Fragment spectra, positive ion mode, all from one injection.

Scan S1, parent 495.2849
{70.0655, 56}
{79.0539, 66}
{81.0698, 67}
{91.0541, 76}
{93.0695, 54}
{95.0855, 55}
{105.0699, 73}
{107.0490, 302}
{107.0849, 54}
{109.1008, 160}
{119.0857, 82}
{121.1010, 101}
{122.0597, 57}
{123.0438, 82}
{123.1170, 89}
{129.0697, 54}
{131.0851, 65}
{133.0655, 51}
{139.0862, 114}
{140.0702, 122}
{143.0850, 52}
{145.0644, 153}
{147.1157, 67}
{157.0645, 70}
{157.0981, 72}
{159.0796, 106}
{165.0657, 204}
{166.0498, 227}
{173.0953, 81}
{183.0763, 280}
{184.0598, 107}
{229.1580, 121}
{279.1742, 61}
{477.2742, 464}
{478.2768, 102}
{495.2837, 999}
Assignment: C29H39N2O5+; most likely C29H38N2O5 as [M+H]+. No structure assigned. Estimated probability 0.93. It comes off at 786 s.
Assigned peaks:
  495.2837 C29H39N2O5+ precursor
  477.2742 C29H37N2O4+ loss of H2O
  279.1742 C20H23O+
  229.1580 C16H21O+
  184.0598 C8H10NO4+
  183.0763 C8H11N2O3+
  173.0953 C12H13O+
  166.0498 C8H8NO3+
  165.0657 C8H9N2O2+
  159.0796 C11H11O+
  157.0645 C11H9O+
  147.1157 C11H15+
  145.0644 C10H9O+
  143.0850 C11H11+
  140.0702 C7H10NO2+
  139.0862 C7H11N2O+
  133.0655 C9H9O+
  131.0851 C10H11+
  129.0697 C10H9+
  123.1170 C9H15+
  123.0438 C7H7O2+
  122.0597 C7H8NO+
  121.1010 C9H13+
  119.0857 C9H11+
  109.1008 C8H13+
  107.0849 C8H11+
  107.0490 C7H7O+
  105.0699 C8H9+
  95.0855 C7H11+
  93.0695 C7H9+
  91.0541 C7H7+
  81.0698 C6H9+
  79.0539 C6H7+
  70.0655 C4H8N+
Candidates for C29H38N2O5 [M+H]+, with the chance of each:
  Ikarugamycin epoxide, CCC1C(C)CC2C3CC4C=CC(O)=C5C(=O)NC(CCCNC(=O)C=CCC4C3C3OC3C12)C5=O (13%)
  Xanthobaccin C, CCC1CC2CC3C4CC=CC(=O)NCCCC5NC(=O)C(=C5O)C(=O)C=CC4CC(=O)C3C2C1C (13%)
  not listed (74%)

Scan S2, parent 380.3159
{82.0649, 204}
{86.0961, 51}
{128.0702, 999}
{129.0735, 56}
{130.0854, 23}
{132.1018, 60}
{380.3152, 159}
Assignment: C23H42NO3+; most likely C23H41NO3 as [M+H]+. No structure assigned. Estimated probability 0.91. It comes off at 786 s.
Assigned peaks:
  380.3152 C23H42NO3+ precursor
  132.1018 C6H14NO2+
  128.0702 C6H10NO2+
  86.0961 C5H12N+
  82.0649 C5H8N+

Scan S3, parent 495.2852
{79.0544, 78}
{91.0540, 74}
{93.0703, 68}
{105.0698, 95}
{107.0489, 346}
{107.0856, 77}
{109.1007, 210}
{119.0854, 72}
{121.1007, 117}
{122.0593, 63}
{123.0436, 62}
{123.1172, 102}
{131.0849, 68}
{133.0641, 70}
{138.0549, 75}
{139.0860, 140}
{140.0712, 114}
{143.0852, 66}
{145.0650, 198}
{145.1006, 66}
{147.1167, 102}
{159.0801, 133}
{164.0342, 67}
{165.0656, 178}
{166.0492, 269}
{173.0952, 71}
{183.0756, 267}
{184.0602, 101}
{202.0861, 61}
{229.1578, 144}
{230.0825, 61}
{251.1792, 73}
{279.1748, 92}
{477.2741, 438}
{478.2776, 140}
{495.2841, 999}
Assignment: C29H39N2O5+; most likely C29H38N2O5 as [M+H]+. No structure assigned. Estimated probability 0.94. It comes off at 788 s.
Assigned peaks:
  495.2841 C29H39N2O5+ precursor
  477.2741 C29H37N2O4+ loss of H2O
  279.1748 C20H23O+
  251.1792 C19H23+
  229.1578 C16H21O+
  202.0861 C12H12NO2+
  184.0602 C8H10NO4+
  183.0756 C8H11N2O3+
  173.0952 C12H13O+
  166.0492 C8H8NO3+
  165.0656 C8H9N2O2+
  164.0342 C8H6NO3+
  159.0801 C11H11O+
  147.1167 C11H15+
  145.1006 C11H13+
  145.0650 C10H9O+
  143.0852 C11H11+
  140.0712 C7H10NO2+
  139.0860 C7H11N2O+
  138.0549 C7H8NO2+
  133.0641 C9H9O+
  131.0849 C10H11+
  123.1172 C9H15+
  123.0436 C7H7O2+
  122.0593 C7H8NO+
  121.1007 C9H13+
  119.0854 C9H11+
  109.1007 C8H13+
  107.0856 C8H11+
  107.0489 C7H7O+
  105.0698 C8H9+
  93.0703 C7H9+
  91.0540 C7H7+
  79.0544 C6H7+
Candidates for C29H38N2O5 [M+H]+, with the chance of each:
  Ikarugamycin epoxide, CCC1C(C)CC2C3CC4C=CC(O)=C5C(=O)NC(CCCNC(=O)C=CCC4C3C3OC3C12)C5=O (13%)
  Xanthobaccin C, CCC1CC2CC3C4CC=CC(=O)NCCCC5NC(=O)C(=C5O)C(=O)C=CC4CC(=O)C3C2C1C (13%)
  not listed (74%)

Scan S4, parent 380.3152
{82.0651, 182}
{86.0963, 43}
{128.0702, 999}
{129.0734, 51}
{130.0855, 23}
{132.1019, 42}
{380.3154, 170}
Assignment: C23H42NO3+; most likely C23H41NO3 as [M+H]+. No structure assigned. Estimated probability 0.91. It comes off at 788 s.
Assigned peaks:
  380.3154 C23H42NO3+ precursor
  132.1019 C6H14NO2+
  128.0702 C6H10NO2+
  86.0963 C5H12N+
  82.0651 C5H8N+

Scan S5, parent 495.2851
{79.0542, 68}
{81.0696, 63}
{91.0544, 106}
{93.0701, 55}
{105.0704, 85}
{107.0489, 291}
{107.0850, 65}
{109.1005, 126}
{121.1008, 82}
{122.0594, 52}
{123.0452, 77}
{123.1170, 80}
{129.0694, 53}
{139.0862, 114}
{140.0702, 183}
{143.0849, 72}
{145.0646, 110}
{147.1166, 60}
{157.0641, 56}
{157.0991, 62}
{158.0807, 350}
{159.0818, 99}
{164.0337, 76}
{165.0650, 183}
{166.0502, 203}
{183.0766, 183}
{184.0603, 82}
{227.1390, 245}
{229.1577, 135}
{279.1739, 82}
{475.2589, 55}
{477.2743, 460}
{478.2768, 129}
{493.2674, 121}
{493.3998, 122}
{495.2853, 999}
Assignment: C29H39N2O5+; most likely C29H38N2O5 as [M+H]+. No structure assigned. Estimated probability 0.95. It comes off at 801 s.
Assigned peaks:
  495.2853 C29H39N2O5+ precursor
  477.2743 C29H37N2O4+ loss of H2O
  279.1739 C20H23O+
  229.1577 C16H21O+
  227.1390 C11H19N2O3+
  184.0603 C8H10NO4+
  183.0766 C8H11N2O3+
  166.0502 C8H8NO3+
  165.0650 C8H9N2O2+
  164.0337 C8H6NO3+
  158.0807 C7H12NO3+
  157.0641 C11H9O+
  147.1166 C11H15+
  145.0646 C10H9O+
  143.0849 C11H11+
  140.0702 C7H10NO2+
  139.0862 C7H11N2O+
  129.0694 C10H9+
  123.1170 C9H15+
  122.0594 C7H8NO+
  121.1008 C9H13+
  109.1005 C8H13+
  107.0850 C8H11+
  107.0489 C7H7O+
  105.0704 C8H9+
  93.0701 C7H9+
  91.0544 C7H7+
  81.0696 C6H9+
  79.0542 C6H7+
Candidates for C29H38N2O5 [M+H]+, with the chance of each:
  Ikarugamycin epoxide, CCC1C(C)CC2C3CC4C=CC(O)=C5C(=O)NC(CCCNC(=O)C=CCC4C3C3OC3C12)C5=O (13%)
  Xanthobaccin C, CCC1CC2CC3C4CC=CC(=O)NCCCC5NC(=O)C(=C5O)C(=O)C=CC4CC(=O)C3C2C1C (7%)
  not listed (80%)

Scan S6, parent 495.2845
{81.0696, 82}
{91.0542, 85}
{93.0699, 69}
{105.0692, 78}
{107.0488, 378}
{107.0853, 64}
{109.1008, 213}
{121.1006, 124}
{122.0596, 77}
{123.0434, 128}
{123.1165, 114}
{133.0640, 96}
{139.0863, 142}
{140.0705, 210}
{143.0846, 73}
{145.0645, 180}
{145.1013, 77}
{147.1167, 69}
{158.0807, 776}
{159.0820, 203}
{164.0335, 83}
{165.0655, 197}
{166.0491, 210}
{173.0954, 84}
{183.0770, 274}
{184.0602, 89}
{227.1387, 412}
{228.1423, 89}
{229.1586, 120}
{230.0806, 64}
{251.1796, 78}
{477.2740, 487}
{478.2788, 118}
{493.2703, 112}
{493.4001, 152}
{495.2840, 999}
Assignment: C29H39N2O5+; most likely C29H38N2O5 as [M+H]+. No structure assigned. Estimated probability 0.96. It comes off at 802 s.
Assigned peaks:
  495.2840 C29H39N2O5+ precursor
  477.2740 C29H37N2O4+ loss of H2O
  251.1796 C19H23+
  230.0806 C13H12NO3+
  229.1586 C16H21O+
  227.1387 C11H19N2O3+
  184.0602 C8H10NO4+
  183.0770 C8H11N2O3+
  173.0954 C12H13O+
  166.0491 C8H8NO3+
  165.0655 C8H9N2O2+
  164.0335 C8H6NO3+
  158.0807 C7H12NO3+
  147.1167 C11H15+
  145.1013 C11H13+
  145.0645 C10H9O+
  143.0846 C11H11+
  140.0705 C7H10NO2+
  139.0863 C7H11N2O+
  133.0640 C9H9O+
  123.1165 C9H15+
  123.0434 C7H7O2+
  122.0596 C7H8NO+
  121.1006 C9H13+
  109.1008 C8H13+
  107.0853 C8H11+
  107.0488 C7H7O+
  105.0692 C8H9+
  93.0699 C7H9+
  91.0542 C7H7+
  81.0696 C6H9+
Candidates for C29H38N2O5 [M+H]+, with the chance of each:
  Ikarugamycin epoxide, CCC1C(C)CC2C3CC4C=CC(O)=C5C(=O)NC(CCCNC(=O)C=CCC4C3C3OC3C12)C5=O (13%)
  Xanthobaccin C, CCC1CC2CC3C4CC=CC(=O)NCCCC5NC(=O)C(=C5O)C(=O)C=CC4CC(=O)C3C2C1C (7%)
  not listed (80%)

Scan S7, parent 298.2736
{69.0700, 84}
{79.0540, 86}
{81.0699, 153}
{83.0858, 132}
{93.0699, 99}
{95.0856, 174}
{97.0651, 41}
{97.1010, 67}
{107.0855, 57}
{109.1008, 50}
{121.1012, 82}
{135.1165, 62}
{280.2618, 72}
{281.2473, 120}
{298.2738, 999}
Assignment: Composition C18H36NO2+; not identified further. Estimated probability 1.00. It comes off at 804 s.
Assigned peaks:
  298.2738 C18H36NO2+ precursor
  281.2473 C18H33O2+ loss of NH3
  135.1165 C10H15+
  121.1012 C9H13+
  109.1008 C8H13+
  107.0855 C8H11+
  97.1010 C7H13+
  97.0651 C6H9O+
  95.0856 C7H11+
  93.0699 C7H9+
  83.0858 C6H11+
  81.0699 C6H9+
  79.0540 C6H7+
  69.0700 C5H9+

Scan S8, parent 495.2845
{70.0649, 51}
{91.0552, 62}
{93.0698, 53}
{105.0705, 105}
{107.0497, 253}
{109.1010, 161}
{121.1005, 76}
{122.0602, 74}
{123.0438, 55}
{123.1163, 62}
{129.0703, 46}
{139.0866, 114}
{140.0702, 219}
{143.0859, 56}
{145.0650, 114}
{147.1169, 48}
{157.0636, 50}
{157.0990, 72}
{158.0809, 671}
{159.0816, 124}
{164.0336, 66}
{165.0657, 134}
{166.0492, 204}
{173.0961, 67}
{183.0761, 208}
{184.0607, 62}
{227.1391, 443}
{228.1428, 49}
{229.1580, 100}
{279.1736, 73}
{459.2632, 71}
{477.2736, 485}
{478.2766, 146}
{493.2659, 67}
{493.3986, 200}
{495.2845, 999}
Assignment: C29H39N2O5+; most likely C29H38N2O5 as [M+H]+. No structure assigned. Estimated probability 0.96. It comes off at 804 s.
Assigned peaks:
  495.2845 C29H39N2O5+ precursor
  477.2736 C29H37N2O4+ loss of H2O
  459.2632 C29H35N2O3+ loss of 2 H2O
  279.1736 C20H23O+
  229.1580 C16H21O+
  227.1391 C11H19N2O3+
  184.0607 C8H10NO4+
  183.0761 C8H11N2O3+
  173.0961 C12H13O+
  166.0492 C8H8NO3+
  165.0657 C8H9N2O2+
  164.0336 C8H6NO3+
  158.0809 C7H12NO3+
  147.1169 C11H15+
  145.0650 C10H9O+
  143.0859 C11H11+
  140.0702 C7H10NO2+
  139.0866 C7H11N2O+
  129.0703 C10H9+
  123.1163 C9H15+
  123.0438 C7H7O2+
  122.0602 C7H8NO+
  121.1005 C9H13+
  109.1010 C8H13+
  107.0497 C7H7O+
  105.0705 C8H9+
  93.0698 C7H9+
  70.0649 C4H8N+
Candidates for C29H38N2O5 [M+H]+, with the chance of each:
  Ikarugamycin epoxide, CCC1C(C)CC2C3CC4C=CC(O)=C5C(=O)NC(CCCNC(=O)C=CCC4C3C3OC3C12)C5=O (13%)
  Xanthobaccin C, CCC1CC2CC3C4CC=CC(=O)NCCCC5NC(=O)C(=C5O)C(=O)C=CC4CC(=O)C3C2C1C (7%)
  not listed (80%)

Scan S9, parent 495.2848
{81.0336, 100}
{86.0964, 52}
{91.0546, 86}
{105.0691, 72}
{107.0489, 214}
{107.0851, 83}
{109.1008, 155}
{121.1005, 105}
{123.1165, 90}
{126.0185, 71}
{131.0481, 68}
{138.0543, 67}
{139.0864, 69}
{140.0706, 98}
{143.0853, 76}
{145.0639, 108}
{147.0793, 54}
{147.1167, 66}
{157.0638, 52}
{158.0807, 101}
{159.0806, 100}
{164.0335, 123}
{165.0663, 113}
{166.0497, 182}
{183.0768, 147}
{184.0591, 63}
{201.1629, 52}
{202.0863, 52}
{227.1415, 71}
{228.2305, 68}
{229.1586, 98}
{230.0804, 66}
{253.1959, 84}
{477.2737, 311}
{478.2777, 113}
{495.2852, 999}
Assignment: Composition C29H39N2O5+; not identified further. Estimated probability 0.97. It comes off at 816 s.
Assigned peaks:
  495.2852 C29H39N2O5+ precursor
  477.2737 C29H37N2O4+ loss of H2O
  230.0804 C13H12NO3+
  229.1586 C16H21O+
  202.0863 C12H12NO2+
  201.1629 C15H21+
  183.0768 C8H11N2O3+
  166.0497 C8H8NO3+
  165.0663 C8H9N2O2+
  164.0335 C8H6NO3+
  159.0806 C11H11O+
  158.0807 C7H12NO3+
  157.0638 C11H9O+
  147.1167 C11H15+
  147.0793 C10H11O+
  145.0639 C10H9O+
  143.0853 C11H11+
  140.0706 C7H10NO2+
  139.0864 C7H11N2O+
  138.0543 C7H8NO2+
  131.0481 C9H7O+
  126.0185 C5H4NO3+
  123.1165 C9H15+
  121.1005 C9H13+
  109.1008 C8H13+
  107.0851 C8H11+
  107.0489 C7H7O+
  105.0691 C8H9+
  91.0546 C7H7+
  86.0964 C5H12N+
  81.0336 C5H5O+

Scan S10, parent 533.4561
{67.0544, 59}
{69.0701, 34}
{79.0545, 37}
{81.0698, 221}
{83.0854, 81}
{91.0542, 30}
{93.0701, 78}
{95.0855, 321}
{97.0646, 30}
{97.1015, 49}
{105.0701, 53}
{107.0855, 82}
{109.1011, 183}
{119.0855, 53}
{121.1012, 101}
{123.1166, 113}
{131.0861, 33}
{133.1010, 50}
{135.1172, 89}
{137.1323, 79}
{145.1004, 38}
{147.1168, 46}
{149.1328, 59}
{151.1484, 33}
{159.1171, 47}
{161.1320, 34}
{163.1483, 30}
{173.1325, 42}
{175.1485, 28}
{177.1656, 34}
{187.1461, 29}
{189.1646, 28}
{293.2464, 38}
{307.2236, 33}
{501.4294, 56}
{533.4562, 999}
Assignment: Best ion formula, uncertain: C34H61O4+. Estimated probability 0.58. It comes off at 827 s.
Assigned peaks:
  533.4562 C34H61O4+ precursor
  501.4294 C33H57O3+ loss of CH4O
  293.2464 C19H33O2+
  189.1646 C14H21+
  175.1485 C13H19+
  173.1325 C13H17+
  163.1483 C12H19+
  161.1320 C12H17+
  159.1171 C12H15+
  151.1484 C11H19+
  149.1328 C11H17+
  147.1168 C11H15+
  145.1004 C11H13+
  137.1323 C10H17+
  135.1172 C10H15+
  133.1010 C10H13+
  131.0861 C10H11+
  123.1166 C9H15+
  121.1012 C9H13+
  119.0855 C9H11+
  109.1011 C8H13+
  107.0855 C8H11+
  105.0701 C8H9+
  97.1015 C7H13+
  97.0646 C6H9O+
  95.0855 C7H11+
  93.0701 C7H9+
  91.0542 C7H7+
  83.0854 C6H11+
  81.0698 C6H9+
  79.0545 C6H7+
  69.0701 C5H9+
  67.0544 C5H7+

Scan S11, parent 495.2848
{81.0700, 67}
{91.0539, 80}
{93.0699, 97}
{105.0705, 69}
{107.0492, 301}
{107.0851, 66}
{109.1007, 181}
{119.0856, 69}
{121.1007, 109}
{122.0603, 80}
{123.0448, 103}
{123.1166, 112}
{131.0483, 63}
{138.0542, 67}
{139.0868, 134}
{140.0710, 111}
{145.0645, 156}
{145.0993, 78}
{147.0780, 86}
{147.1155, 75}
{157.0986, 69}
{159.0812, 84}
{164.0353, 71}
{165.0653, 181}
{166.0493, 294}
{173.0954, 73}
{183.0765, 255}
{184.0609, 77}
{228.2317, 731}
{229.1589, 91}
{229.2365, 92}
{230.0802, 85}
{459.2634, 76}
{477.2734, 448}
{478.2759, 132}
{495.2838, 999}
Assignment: C29H39N2O5+; most likely C29H38N2O5 as [M+H]+. No structure assigned. Estimated probability 0.76. It comes off at 833 s.
Assigned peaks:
  495.2838 C29H39N2O5+ precursor
  477.2734 C29H37N2O4+ loss of H2O
  459.2634 C29H35N2O3+ loss of 2 H2O
  230.0802 C13H12NO3+
  229.1589 C16H21O+
  228.2317 C14H30NO+
  184.0609 C8H10NO4+
  183.0765 C8H11N2O3+
  173.0954 C12H13O+
  166.0493 C8H8NO3+
  165.0653 C8H9N2O2+
  159.0812 C11H11O+
  145.0645 C10H9O+
  140.0710 C7H10NO2+
  139.0868 C7H11N2O+
  138.0542 C7H8NO2+
  131.0483 C9H7O+
  123.1166 C9H15+
  123.0448 C7H7O2+
  122.0603 C7H8NO+
  121.1007 C9H13+
  119.0856 C9H11+
  109.1007 C8H13+
  107.0851 C8H11+
  107.0492 C7H7O+
  105.0705 C8H9+
  93.0699 C7H9+
  91.0539 C7H7+
  81.0700 C6H9+
Candidates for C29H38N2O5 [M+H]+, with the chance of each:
  Ikarugamycin epoxide, CCC1C(C)CC2C3CC4C=CC(O)=C5C(=O)NC(CCCNC(=O)C=CCC4C3C3OC3C12)C5=O (18%)
  Xanthobaccin C, CCC1CC2CC3C4CC=CC(=O)NCCCC5NC(=O)C(=C5O)C(=O)C=CC4CC(=O)C3C2C1C (7%)
  not listed (75%)

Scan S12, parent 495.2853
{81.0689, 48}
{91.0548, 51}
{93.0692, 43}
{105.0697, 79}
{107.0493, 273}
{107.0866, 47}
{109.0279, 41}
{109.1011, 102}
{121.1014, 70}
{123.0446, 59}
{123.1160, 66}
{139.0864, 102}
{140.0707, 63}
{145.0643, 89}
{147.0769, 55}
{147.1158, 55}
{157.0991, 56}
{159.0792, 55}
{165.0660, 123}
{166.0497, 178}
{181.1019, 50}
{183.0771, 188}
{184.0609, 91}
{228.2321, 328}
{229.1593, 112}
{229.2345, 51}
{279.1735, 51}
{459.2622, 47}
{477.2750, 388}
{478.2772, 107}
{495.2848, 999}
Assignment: C29H39N2O5+; most likely C29H38N2O5 as [M+H]+. No structure assigned. Estimated probability 0.91. It comes off at 834 s.
Assigned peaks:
  495.2848 C29H39N2O5+ precursor
  477.2750 C29H37N2O4+ loss of H2O
  459.2622 C29H35N2O3+ loss of 2 H2O
  279.1735 C20H23O+
  229.1593 C16H21O+
  228.2321 C14H30NO+
  184.0609 C8H10NO4+
  183.0771 C8H11N2O3+
  181.1019 C14H13+
  166.0497 C8H8NO3+
  165.0660 C8H9N2O2+
  147.1158 C11H15+
  147.0769 C5H11N2O3+
  145.0643 C10H9O+
  140.0707 C7H10NO2+
  139.0864 C7H11N2O+
  123.1160 C9H15+
  123.0446 C7H7O2+
  121.1014 C9H13+
  109.1011 C8H13+
  109.0279 C6H5O2+
  107.0493 C7H7O+
  105.0697 C8H9+
  93.0692 C7H9+
  91.0548 C7H7+
  81.0689 C6H9+
Candidates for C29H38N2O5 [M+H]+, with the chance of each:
  Ikarugamycin epoxide, CCC1C(C)CC2C3CC4C=CC(O)=C5C(=O)NC(CCCNC(=O)C=CCC4C3C3OC3C12)C5=O (13%)
  Xanthobaccin C, CCC1CC2CC3C4CC=CC(=O)NCCCC5NC(=O)C(=C5O)C(=O)C=CC4CC(=O)C3C2C1C (13%)
  not listed (74%)

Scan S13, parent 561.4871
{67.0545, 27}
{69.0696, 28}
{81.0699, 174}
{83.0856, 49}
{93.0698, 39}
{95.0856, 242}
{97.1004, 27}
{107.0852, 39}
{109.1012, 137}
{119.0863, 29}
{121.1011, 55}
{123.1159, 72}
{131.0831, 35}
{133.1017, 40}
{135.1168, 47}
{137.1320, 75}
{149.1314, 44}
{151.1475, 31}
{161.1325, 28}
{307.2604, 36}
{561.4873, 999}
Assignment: Composition C36H65O4+; not identified further. Estimated probability 1.00. It comes off at 834 s.
Assigned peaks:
  561.4873 C36H65O4+ precursor
  161.1325 C12H17+
  151.1475 C11H19+
  149.1314 C11H17+
  137.1320 C10H17+
  135.1168 C10H15+
  133.1017 C10H13+
  123.1159 C9H15+
  121.1011 C9H13+
  119.0863 C9H11+
  109.1012 C8H13+
  107.0852 C8H11+
  97.1004 C7H13+
  95.0856 C7H11+
  93.0698 C7H9+
  83.0856 C6H11+
  81.0699 C6H9+
  69.0696 C5H9+
  67.0545 C5H7+

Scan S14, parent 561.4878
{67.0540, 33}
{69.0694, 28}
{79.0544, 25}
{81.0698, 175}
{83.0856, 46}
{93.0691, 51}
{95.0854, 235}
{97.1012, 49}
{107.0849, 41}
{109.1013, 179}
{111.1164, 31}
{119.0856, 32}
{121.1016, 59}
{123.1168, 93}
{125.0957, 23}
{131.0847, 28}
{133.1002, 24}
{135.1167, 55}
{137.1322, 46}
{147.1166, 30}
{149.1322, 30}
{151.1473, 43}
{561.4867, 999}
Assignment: Composition C36H65O4+; not identified further. Estimated probability 1.00. It comes off at 837 s.
Assigned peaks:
  561.4867 C36H65O4+ precursor
  151.1473 C11H19+
  149.1322 C11H17+
  147.1166 C11H15+
  137.1322 C10H17+
  135.1167 C10H15+
  133.1002 C10H13+
  131.0847 C10H11+
  125.0957 C8H13O+
  123.1168 C9H15+
  121.1016 C9H13+
  119.0856 C9H11+
  111.1164 C8H15+
  109.1013 C8H13+
  107.0849 C8H11+
  97.1012 C7H13+
  95.0854 C7H11+
  93.0691 C7H9+
  83.0856 C6H11+
  81.0698 C6H9+
  79.0544 C6H7+
  69.0694 C5H9+
  67.0540 C5H7+
Candidates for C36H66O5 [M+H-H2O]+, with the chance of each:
  CCCCCCC(O)CC=CCCCCCCCC(=O)OC(=O)CCCCCCCC=CCC(O)CCCCCC (4%)
  CCCCCC=CCC(CCCCCCCCC(=O)O)OC(CC=CCCCCC)CCCCCCCCC(=O)O (4%)
  CCCCCCC(CC=CCCCCCCCC(=O)O)OC(CC=CCCCCCCCC(=O)O)CCCCCC (4%)
  CCCCCCC(O)CC=CCCCCCCCC(=O)OC(CC=CCCCCCCCC(=O)O)CCCCCC (3%)
  not listed (85%)

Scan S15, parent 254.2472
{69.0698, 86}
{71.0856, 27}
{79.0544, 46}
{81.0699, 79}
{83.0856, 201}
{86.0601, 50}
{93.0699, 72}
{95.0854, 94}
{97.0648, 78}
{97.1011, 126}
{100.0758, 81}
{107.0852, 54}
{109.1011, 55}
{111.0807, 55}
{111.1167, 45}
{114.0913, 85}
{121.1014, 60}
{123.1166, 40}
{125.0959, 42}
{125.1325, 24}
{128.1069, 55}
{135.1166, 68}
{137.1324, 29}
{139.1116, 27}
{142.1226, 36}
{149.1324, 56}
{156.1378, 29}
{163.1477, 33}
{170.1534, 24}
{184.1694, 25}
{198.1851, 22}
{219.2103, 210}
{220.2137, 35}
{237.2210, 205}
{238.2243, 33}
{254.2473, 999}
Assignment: Composition C16H32NO+; not identified further. Estimated probability 1.00. It comes off at 851 s.
Assigned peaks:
  254.2473 C16H32NO+ precursor
  237.2210 C16H29O+ loss of NH3
  219.2103 C16H27+ loss of H2O + NH3
  198.1851 C12H24NO+ loss of C4H8
  184.1694 C11H22NO+ loss of C5H10
  170.1534 C10H20NO+ loss of C6H12
  156.1378 C9H18NO+ loss of C7H14
  142.1226 C8H16NO+
  139.1116 C9H15O+
  137.1324 C10H17+
  135.1166 C10H15+
  128.1069 C7H14NO+
  125.1325 C9H17+
  125.0959 C8H13O+
  123.1166 C9H15+
  121.1014 C9H13+
  114.0913 C6H12NO+
  111.1167 C8H15+
  111.0807 C7H11O+
  109.1011 C8H13+
  107.0852 C8H11+
  100.0758 C5H10NO+
  97.1011 C7H13+
  97.0648 C6H9O+
  95.0854 C7H11+
  93.0699 C7H9+
  86.0601 C4H8NO+
  83.0856 C6H11+
  81.0699 C6H9+
  79.0544 C6H7+
  71.0856 C5H11+
  69.0698 C5H9+

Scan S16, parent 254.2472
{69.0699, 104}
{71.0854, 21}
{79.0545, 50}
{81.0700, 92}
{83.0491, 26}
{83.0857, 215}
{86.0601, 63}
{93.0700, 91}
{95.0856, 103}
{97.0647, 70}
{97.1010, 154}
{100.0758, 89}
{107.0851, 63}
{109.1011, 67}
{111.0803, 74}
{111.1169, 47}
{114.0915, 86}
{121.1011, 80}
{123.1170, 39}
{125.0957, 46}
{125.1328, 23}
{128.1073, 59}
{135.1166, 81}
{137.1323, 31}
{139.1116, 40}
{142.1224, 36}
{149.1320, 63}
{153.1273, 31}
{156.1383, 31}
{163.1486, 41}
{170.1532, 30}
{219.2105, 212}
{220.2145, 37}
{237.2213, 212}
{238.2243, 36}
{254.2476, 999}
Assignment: Composition C16H32NO+; not identified further. Estimated probability 1.00. It comes off at 863 s.
Assigned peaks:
  254.2476 C16H32NO+ precursor
  237.2213 C16H29O+ loss of NH3
  219.2105 C16H27+ loss of H2O + NH3
  170.1532 C10H20NO+ loss of C6H12
  156.1383 C9H18NO+ loss of C7H14
  153.1273 C10H17O+
  142.1224 C8H16NO+
  139.1116 C9H15O+
  137.1323 C10H17+
  135.1166 C10H15+
  128.1073 C7H14NO+
  125.1328 C9H17+
  125.0957 C8H13O+
  123.1170 C9H15+
  121.1011 C9H13+
  114.0915 C6H12NO+
  111.1169 C8H15+
  111.0803 C7H11O+
  109.1011 C8H13+
  107.0851 C8H11+
  100.0758 C5H10NO+
  97.1010 C7H13+
  97.0647 C6H9O+
  95.0856 C7H11+
  93.0700 C7H9+
  86.0601 C4H8NO+
  83.0857 C6H11+
  83.0491 C5H7O+
  81.0700 C6H9+
  79.0545 C6H7+
  71.0854 C5H11+
  69.0699 C5H9+

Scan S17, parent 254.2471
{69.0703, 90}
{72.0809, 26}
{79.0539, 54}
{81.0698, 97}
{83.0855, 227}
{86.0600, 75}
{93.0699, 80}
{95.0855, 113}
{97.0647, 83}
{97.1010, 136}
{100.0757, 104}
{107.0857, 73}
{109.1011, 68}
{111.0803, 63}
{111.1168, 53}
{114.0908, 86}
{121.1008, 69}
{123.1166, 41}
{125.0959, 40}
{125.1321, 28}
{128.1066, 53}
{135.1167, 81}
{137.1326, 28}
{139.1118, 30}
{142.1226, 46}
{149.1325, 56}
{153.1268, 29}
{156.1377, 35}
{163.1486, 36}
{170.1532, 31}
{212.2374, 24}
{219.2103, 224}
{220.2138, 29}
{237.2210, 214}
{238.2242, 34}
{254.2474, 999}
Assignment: Composition C16H32NO+; not identified further. Estimated probability 1.00. It comes off at 864 s.
Assigned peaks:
  254.2474 C16H32NO+ precursor
  237.2210 C16H29O+ loss of NH3
  219.2103 C16H27+ loss of H2O + NH3
  212.2374 C14H30N+ loss of C2H2O
  170.1532 C10H20NO+ loss of C6H12
  156.1377 C9H18NO+ loss of C7H14
  153.1268 C10H17O+
  142.1226 C8H16NO+
  139.1118 C9H15O+
  137.1326 C10H17+
  135.1167 C10H15+
  128.1066 C7H14NO+
  125.1321 C9H17+
  125.0959 C8H13O+
  123.1166 C9H15+
  121.1008 C9H13+
  114.0908 C6H12NO+
  111.1168 C8H15+
  111.0803 C7H11O+
  109.1011 C8H13+
  107.0857 C8H11+
  100.0757 C5H10NO+
  97.1010 C7H13+
  97.0647 C6H9O+
  95.0855 C7H11+
  93.0699 C7H9+
  86.0600 C4H8NO+
  83.0855 C6H11+
  81.0698 C6H9+
  79.0539 C6H7+
  72.0809 C4H10N+
  69.0703 C5H9+

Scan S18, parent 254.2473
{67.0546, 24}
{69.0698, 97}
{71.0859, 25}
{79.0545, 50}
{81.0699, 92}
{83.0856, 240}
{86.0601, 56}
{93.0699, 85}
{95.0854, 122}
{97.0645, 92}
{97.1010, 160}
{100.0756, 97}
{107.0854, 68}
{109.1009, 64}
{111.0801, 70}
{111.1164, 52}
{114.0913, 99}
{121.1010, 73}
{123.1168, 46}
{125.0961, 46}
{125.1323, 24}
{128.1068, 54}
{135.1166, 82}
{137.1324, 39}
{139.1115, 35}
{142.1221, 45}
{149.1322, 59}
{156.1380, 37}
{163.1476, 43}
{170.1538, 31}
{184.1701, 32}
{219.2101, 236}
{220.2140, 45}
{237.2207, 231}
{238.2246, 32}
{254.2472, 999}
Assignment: Composition C16H32NO+; not identified further. Likely class: Fatty Acyls. Estimated probability 1.00. It comes off at 866 s.
Assigned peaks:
  254.2472 C16H32NO+ precursor
  237.2207 C16H29O+ loss of NH3
  219.2101 C16H27+ loss of H2O + NH3
  184.1701 C11H22NO+ loss of C5H10
  170.1538 C10H20NO+ loss of C6H12
  156.1380 C9H18NO+ loss of C7H14
  142.1221 C8H16NO+
  139.1115 C9H15O+
  137.1324 C10H17+
  135.1166 C10H15+
  128.1068 C7H14NO+
  125.1323 C9H17+
  125.0961 C8H13O+
  123.1168 C9H15+
  121.1010 C9H13+
  114.0913 C6H12NO+
  111.1164 C8H15+
  111.0801 C7H11O+
  109.1009 C8H13+
  107.0854 C8H11+
  100.0756 C5H10NO+
  97.1010 C7H13+
  97.0645 C6H9O+
  95.0854 C7H11+
  93.0699 C7H9+
  86.0601 C4H8NO+
  83.0856 C6H11+
  81.0699 C6H9+
  79.0545 C6H7+
  71.0859 C5H11+
  69.0698 C5H9+
  67.0546 C5H7+

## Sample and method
Organism: Pseudoalteromonas
Mass spectrometer: impact II
Preparation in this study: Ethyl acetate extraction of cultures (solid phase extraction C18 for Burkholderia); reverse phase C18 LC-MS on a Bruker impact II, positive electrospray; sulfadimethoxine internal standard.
Run details: extract: dried (lyophilized) material; material: bacterial culture from coral isolate
Tags: microbeMAAST, Burkholderia, Virbrio
Accession: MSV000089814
